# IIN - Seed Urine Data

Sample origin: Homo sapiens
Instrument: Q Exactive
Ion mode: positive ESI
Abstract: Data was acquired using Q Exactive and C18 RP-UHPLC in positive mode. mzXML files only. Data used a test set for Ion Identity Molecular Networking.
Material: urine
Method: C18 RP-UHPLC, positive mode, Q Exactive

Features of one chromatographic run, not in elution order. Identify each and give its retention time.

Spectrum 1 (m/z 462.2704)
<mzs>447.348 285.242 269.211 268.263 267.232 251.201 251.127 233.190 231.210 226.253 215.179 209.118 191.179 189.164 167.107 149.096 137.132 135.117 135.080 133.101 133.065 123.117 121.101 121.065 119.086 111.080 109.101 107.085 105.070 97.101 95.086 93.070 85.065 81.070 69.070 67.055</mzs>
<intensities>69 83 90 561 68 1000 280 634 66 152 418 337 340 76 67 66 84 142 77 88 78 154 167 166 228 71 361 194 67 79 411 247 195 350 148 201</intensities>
<label>"" "C17H33O3+" "C16H29O3+" "C17H34NO+" "C17H31O2+" "C16H27O2+" "C14H19O4+" "C16H25O+" "C17H27+" "C15H32N+" "C16H23+" "C12H17O3+" "C14H23+" "C14H21+" "C10H15O2+" "C10H13O+" "C10H17+" "C10H15+" "C9H11O+" "C10H13+" "C9H9O+" "C9H15+" "C9H13+" "C8H9O+" "C9H11+" "C7H11O+" "C8H13+" "C8H11+" "C8H9+" "C7H13+" "C7H11+" "C7H9+" "C5H9O+" "C6H9+" "C5H9+" "C5H7+"</label>
Spectrum 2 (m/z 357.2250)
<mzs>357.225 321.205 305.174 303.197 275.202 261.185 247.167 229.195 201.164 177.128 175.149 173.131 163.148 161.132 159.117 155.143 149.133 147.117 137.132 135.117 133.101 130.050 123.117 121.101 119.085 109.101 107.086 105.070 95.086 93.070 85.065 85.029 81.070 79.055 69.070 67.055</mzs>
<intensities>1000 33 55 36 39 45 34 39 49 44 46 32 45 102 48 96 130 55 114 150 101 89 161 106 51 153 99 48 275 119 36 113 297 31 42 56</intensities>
<label>"C19H33O6+ (precursor)" "C19H29O4+ (2 H2O lost)" "C18H25O4+ (CH8O2 lost)" "" "" "C17H25O2+ (C2H8O4 lost)" "" "C17H25+" "" "C12H17O+" "C13H19+" "" "C12H19+" "C12H17+" "C12H15+" "C10H19O+" "C11H17+" "C11H15+" "C10H17+" "C10H15+" "C10H13+" "" "C9H15+" "C9H13+" "C9H11+" "C8H13+" "C8H11+" "C8H9+" "C7H11+" "C7H9+" "C5H9O+" "C4H5O2+" "C6H9+" "C6H7+" "C5H9+" "C5H7+"</label>
Spectrum 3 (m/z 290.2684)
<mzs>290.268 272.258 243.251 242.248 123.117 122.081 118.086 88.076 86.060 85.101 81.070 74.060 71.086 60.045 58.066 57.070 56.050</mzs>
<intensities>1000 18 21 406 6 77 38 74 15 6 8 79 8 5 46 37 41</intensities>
<label>"C16H36NO3+ (precursor)" "C16H34NO2+ (H2O lost)" "" "C15H32NO+ (CH4O2 lost)" "" "C4H12NO3+" "C5H12NO2+" "C4H10NO+" "" "" "" "C3H8NO+" "" "" "C3H8N+" "C4H9+" "C3H6N+"</label>
Spectrum 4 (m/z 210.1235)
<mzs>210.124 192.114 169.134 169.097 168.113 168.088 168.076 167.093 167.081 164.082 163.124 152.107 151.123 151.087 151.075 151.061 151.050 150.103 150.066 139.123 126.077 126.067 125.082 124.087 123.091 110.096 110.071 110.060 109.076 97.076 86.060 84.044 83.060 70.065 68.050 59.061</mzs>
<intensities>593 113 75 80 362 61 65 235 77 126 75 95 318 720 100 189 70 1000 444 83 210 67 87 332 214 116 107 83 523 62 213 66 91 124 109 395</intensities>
<label>"C10H16N3O2+ (precursor)" "C10H14N3O+ (H2O lost)" "" "C8H13N2O2+ (C2H3N lost)" "C8H14N3O+ (C2H2O lost)" "" "C7H10N3O2+ (C3H6 lost)" "C9H13NO2+•" "C8H11N2O2+ (C2H5N lost)" "C8H10N3O+ (C2H6O lost)" "" "C9H14NO+ (CH2N2O lost)" "C9H15N2+ (CHNO2 lost)" "C8H11N2O+ (C2H5NO lost)" "C9H11O2+ (CH5N3 lost)" "" "C7H7N2O2+ (C3H9N lost)" "C8H12N3+ (C2H4O2 lost)" "C7H8N3O+ (C3H8O lost)" "C8H15N2+ (C2HNO2 lost)" "" "" "" "C6H10N3+ (C4H6O2 lost)" "C7H11N2+ (C3H5NO2 lost)" "C7H12N+" "C5H8N3+" "C6H8NO+" "C6H9N2+" "C5H9N2+" "C4H8NO+" "C4H6NO+" "C4H7N2+" "C4H8N+" "C4H6N+" "C2H7N2+"</label>
Spectrum 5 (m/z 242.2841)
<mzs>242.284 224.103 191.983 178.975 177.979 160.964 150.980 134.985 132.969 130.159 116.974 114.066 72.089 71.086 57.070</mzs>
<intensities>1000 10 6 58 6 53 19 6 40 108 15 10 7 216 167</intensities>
<label>"C16H36N+ (precursor)" "" "" "" "" "" "" "" "" "C8H20N+" "" "" "" "C5H11+" "C4H9+"</label>
Spectrum 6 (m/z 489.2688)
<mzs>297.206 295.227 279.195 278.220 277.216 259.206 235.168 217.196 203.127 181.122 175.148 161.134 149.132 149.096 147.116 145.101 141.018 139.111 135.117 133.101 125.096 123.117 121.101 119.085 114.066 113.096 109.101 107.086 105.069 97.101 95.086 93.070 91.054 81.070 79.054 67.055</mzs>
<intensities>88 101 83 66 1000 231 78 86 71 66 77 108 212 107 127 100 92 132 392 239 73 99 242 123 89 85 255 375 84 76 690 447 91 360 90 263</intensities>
<label>"C17H29O4+" "C18H31O3+" "C17H27O3+" "" "C18H29O2+" "C18H27O+" "C15H23O2+" "" "C10H19O4+" "C11H17O2+" "C13H19+" "" "C11H17+" "C10H13O+" "C11H15+" "C11H13+" "C6H5O4+" "C9H15O+" "C10H15+" "C10H13+" "C8H13O+" "C9H15+" "C9H13+" "C9H11+" "" "C7H13O+" "C8H13+" "C8H11+" "C8H9+" "C7H13+" "C7H11+" "C7H9+" "C7H7+" "C6H9+" "C6H7+" "C5H7+"</label>
Spectrum 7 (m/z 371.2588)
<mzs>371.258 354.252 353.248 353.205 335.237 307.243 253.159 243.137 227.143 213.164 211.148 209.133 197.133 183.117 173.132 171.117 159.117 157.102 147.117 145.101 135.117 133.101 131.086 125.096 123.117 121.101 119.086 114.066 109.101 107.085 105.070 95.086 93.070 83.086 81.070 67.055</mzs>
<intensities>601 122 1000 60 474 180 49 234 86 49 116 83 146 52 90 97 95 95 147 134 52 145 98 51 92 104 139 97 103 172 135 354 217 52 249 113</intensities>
<label>"C24H35O3+ (precursor)" "" "C24H33O2+ (H2O lost)" "" "C24H31O+ (2 H2O lost)" "C23H31+ (CH2O2 + H2O lost)" "C18H21O+" "C16H19O2+" "C16H19O+" "C16H21+" "C16H19+" "C16H17+" "C15H17+" "C14H15+" "C13H17+" "C13H15+" "C12H15+" "C12H13+" "C11H15+" "C11H13+" "C10H15+" "C10H13+" "C10H11+" "C8H13O+" "C9H15+" "C9H13+" "C9H11+" "" "C8H13+" "C8H11+" "C8H9+" "C7H11+" "C7H9+" "C6H11+" "C6H9+" "C5H7+"</label>
Spectrum 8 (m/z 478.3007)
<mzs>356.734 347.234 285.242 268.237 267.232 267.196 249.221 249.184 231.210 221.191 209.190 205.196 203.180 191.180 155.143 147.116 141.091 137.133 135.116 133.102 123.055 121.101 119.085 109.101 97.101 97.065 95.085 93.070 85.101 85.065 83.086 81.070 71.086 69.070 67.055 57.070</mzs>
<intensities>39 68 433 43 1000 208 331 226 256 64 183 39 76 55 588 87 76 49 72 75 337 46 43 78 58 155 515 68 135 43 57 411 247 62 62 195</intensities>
<label>"" "" "C17H33O3+" "" "C17H31O2+" "C16H27O3+" "C17H29O+" "C16H25O2+" "C17H27+" "" "C14H25O+" "" "C15H23+" "" "C10H19O+" "C11H15+" "C8H13O2+" "C10H17+" "C10H15+" "C10H13+" "" "C9H13+" "C9H11+" "C8H13+" "C7H13+" "C6H9O+" "C7H11+" "C7H9+" "C6H13+" "C5H9O+" "C6H11+" "C6H9+" "C5H11+" "C5H9+" "C5H7+" "C4H9+"</label>
Spectrum 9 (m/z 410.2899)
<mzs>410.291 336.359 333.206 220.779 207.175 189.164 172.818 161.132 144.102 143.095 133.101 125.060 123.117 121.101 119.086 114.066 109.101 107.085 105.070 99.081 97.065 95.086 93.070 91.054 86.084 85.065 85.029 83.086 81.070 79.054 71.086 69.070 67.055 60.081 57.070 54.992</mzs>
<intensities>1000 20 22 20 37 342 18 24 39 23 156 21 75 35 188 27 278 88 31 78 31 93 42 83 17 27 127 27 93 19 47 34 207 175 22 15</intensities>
<label>"C23H40NO5+ (precursor)" "" "C20H29O4+ (C3H11NO lost)" "" "C14H23O+" "C14H21+" "" "C12H17+" "C7H14NO2+" "" "C10H13+" "C7H9O2+" "C9H15+" "C9H13+" "C9H11+" "" "C8H13+" "C8H11+" "C8H9+" "C6H11O+" "C6H9O+" "C7H11+" "C7H9+" "C7H7+" "" "C5H9O+" "C4H5O2+" "C6H11+" "C6H9+" "C6H7+" "C5H11+" "C5H9+" "C5H7+" "C3H10N+" "C4H9+" ""</label>

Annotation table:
1 (462.2704): The ion is C22H40NO9+. Confidence 0.97. Retention 281 s.
2 (357.2250): Level 4: C19H32O6 | [M+H]+. Retention 280 s.
3 (290.2684): C16H36NO3+; most likely C16H35NO3 as [M+H]+. No structure assigned. Likely class: Organonitrogen compounds. Confidence 0.90. Retention 302 s.
Ranked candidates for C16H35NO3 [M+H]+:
- N,N-bis(2-hydroxyethyl)dodecan-1-amine oxide, CCCCCCCCCCCC[N+]([O-])(CCO)CCO: 0.49
- none of these: 0.51
4 (210.1235): C10H16N3O2+; most likely C10H15N3O2 as [M+H]+. No structure assigned. Retention 705 s.
5 (242.2841): The ion is C16H36N+. Likely class: Organonitrogen compounds. Confidence 0.94. Retention 316 s.
6 (489.2688): The ion is C24H41O10+. Retention 280 s.
7 (371.2588): The ion is C24H35O3+. Likely class: Steroids and steroid derivatives. Confidence 1.00. Retention 277 s.
8 (478.3007): C23H44NO9+; most likely C23H40O9 as [M+NH4]+. No structure assigned. Confidence 0.96. Retention 300 s.
9 (410.2899): The ion is C23H40NO5+. Retention 309 s.
